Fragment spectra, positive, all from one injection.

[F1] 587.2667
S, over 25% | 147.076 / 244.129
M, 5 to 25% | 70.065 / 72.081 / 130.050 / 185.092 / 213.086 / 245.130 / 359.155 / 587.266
C24H39N6O11+; most likely C24H38N6O11 as [M+H]+. No structure assigned. Class: Polypeptides. Retention 3.8 min.
Peak formulas, by exact mass: 70.065 = C4H8N+ | 72.081 = C4H10N+ | 130.050 = C5H8NO3+ | 147.076 = C5H11N2O3+ | 185.092 = C8H13N2O3+ | 213.086 = C9H13N2O4+ | 244.129 = C10H18N3O4+ | 587.266 = precursor
Candidates for C24H38N6O11 [M+H]+, with the chance of each: CC(C)C(N)C(=O)NC(CCC(=O)O)C(=O)NC(CC(=O)O)C(=O)N1CCCC1C(=O)NC(CCC(N)=O)C(=O)O (in silico) 13% | not listed 87%

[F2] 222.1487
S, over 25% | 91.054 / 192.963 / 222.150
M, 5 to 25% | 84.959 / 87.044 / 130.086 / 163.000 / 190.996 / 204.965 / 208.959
Composition C13H20NO2+; not identified further. Retention 3.9 min.
Peak formulas, by exact mass: 87.044 = C4H7O2+ (C9H13N lost) | 91.054 = C7H7+ (C6H13NO2 lost) | 130.086 = C6H12NO2+ (C7H8 lost) | 222.150 = precursor

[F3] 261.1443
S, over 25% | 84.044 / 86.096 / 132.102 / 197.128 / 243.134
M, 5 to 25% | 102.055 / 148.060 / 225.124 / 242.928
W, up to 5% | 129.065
C11H21N2O5+; most likely C11H20N2O5 as [M+H]+. No structure assigned. Class: Carboxylic acids and derivatives. Retention 4.0 min.
Peak formulas, by exact mass: 84.044 = C4H6NO+ (C7H15NO4 lost) | 86.096 = C5H12N+ (C6H9NO5 lost) | 102.055 = C4H8NO2+ (C7H13NO3 lost) | 129.065 = C5H9N2O2+ (C6H12O3 lost) | 132.102 = C6H14NO2+ (C5H7NO3 lost) | 148.060 = C5H10NO4+ (C6H11NO lost) | 197.128 = C10H17N2O2+ (CH2O2 + H2O lost) | 225.124 = C11H17N2O3+ (2 H2O lost) | 243.134 = C11H19N2O4+ (H2O lost)
Candidates for C11H20N2O5 [M+H]+, with the chance of each: glutamylisoleucine, CCC(C)C(NC(=O)C(N)CCC(=O)O)C(=O)O 43% | Glu-Leu, CC(C)CC(NC(=O)C(N)CCC(=O)O)C(=O)O 3% | gamma-Glu-Ile, CCC(C)C(NC(=O)CCC(N)C(=O)O)C(=O)O 3% | not listed 51%

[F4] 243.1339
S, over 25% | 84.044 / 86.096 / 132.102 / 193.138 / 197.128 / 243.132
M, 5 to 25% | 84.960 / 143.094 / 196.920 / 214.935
Composition C11H19N2O4+; not identified further. Class: Carboxylic acids and derivatives. Retention 4.0 min.
Peak formulas, by exact mass: 84.044 = C4H6NO+ (C7H13NO3 lost) | 86.096 = C5H12N+ (C6H7NO4 lost) | 132.102 = C6H14NO2+ (C5H5NO2 lost) | 197.128 = C10H17N2O2+ (CH2O2 lost) | 243.132 = precursor

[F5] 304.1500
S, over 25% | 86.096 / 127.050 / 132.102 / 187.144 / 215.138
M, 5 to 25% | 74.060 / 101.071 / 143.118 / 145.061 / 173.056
C12H22N3O6+; most likely C12H21N3O6 as [M+H]+. No structure assigned. Retention 4.0 min.
Peak formulas, by exact mass: 74.060 = C3H8NO+ | 86.096 = C5H12N+ | 101.071 = C4H9N2O+ | 127.050 = C5H7N2O2+ (C7H15NO4 lost) | 132.102 = C6H14NO2+ (C6H8N2O4 lost) | 143.118 = C7H15N2O+ (C5H7NO5 lost) | 145.061 = C5H9N2O3+ (C7H13NO3 lost) | 173.056 = C6H9N2O4+ (C6H13NO2 lost) | 187.144 = C9H19N2O2+ (C3H3NO4 lost) | 215.138 = C10H19N2O3+ (C2H3NO3 lost)
Candidates for C12H21N3O6 [M+H]+, with the chance of each: Gly-Asp-Leu, CC(C)CC(NC(=O)C(CC(=O)O)NC(=O)CN)C(=O)O 7% | Gly-Asp-Ile, CCC(C)C(NC(=O)C(CC(=O)O)NC(=O)CN)C(=O)O 5% | not listed 88%

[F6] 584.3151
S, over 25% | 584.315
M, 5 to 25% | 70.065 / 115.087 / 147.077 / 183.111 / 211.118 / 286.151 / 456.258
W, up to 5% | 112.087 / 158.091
C24H42N9O8+; most likely C24H41N9O8 as [M+H]+. No structure assigned. Class: Polypeptides. Retention 4.0 min.
Peak formulas, by exact mass: 70.065 = C4H8N+ | 112.087 = C5H10N3+ | 115.087 = C5H11N2O+ | 147.077 = C5H11N2O3+ | 286.151 = C11H20N5O4+ | 584.315 = precursor
Candidates for C24H41N9O8 [M+H]+, with the chance of each: CC(NC(=O)C(NC(=O)C1CCC(=O)N1)C(C)C)C(=O)NC(CCCNC(=N)N)C(=O)NC(CCC(N)=O)C(=O)O (in silico) 15% | not listed 85%

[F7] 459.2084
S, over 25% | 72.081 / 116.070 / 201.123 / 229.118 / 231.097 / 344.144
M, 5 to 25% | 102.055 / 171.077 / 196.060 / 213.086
C19H31N4O9+; most likely C19H30N4O9 as [M+H]+. No structure assigned. Retention 4.1 min.
Peak formulas, by exact mass: 72.081 = C4H10N+ | 102.055 = C4H8NO2+ | 116.070 = C5H10NO2+ | 171.077 = C7H11N2O3+ | 196.060 = C9H10NO4+ | 201.123 = C9H17N2O3+ | 213.086 = C9H13N2O4+ | 229.118 = C10H17N2O4+ | 231.097 = C9H15N2O5+ | 344.144 = C14H22N3O7+ (C5H9NO2 lost)
Candidates for C19H30N4O9 [M+H]+, with the chance of each: CC(C)C(N)C(=O)NC(CCC(=O)O)C(=O)NC(CC(=O)O)C(=O)N1CCCC1C(=O)O (in silico) 22% | not listed 78%

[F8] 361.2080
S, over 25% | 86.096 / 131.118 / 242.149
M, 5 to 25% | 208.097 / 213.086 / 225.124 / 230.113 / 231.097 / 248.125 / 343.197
C15H29N4O6+; most likely C15H28N4O6 as [M+H]+. No structure assigned. Retention 4.1 min.
Peak formulas, by exact mass: 86.096 = C5H12N+ | 131.118 = C6H15N2O+ | 213.086 = C9H13N2O4+ (C6H16N2O2 lost) | 225.124 = C11H17N2O3+ (C4H12N2O3 lost) | 230.113 = C9H16N3O4+ (C6H13NO2 lost) | 231.097 = C9H15N2O5+ (C6H14N2O lost) | 242.149 = C11H20N3O3+ (C4H9NO3 lost) | 343.197 = C15H27N4O5+ (H2O lost)
Candidates for C15H28N4O6 [M+H]+, with the chance of each: Ile-Gln-Thr, CCC(C)C(N)C(=O)NC(CCC(N)=O)C(=O)NC(C(=O)O)C(C)O 24% | Leu-Gln-Thr, CC(C)CC(N)C(=O)NC(CCC(N)=O)C(=O)NC(C(=O)O)C(C)O 7% | not listed 69%

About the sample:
Species named by the depositors: Mus musculus
Instrument: Q Exactive HF
Title: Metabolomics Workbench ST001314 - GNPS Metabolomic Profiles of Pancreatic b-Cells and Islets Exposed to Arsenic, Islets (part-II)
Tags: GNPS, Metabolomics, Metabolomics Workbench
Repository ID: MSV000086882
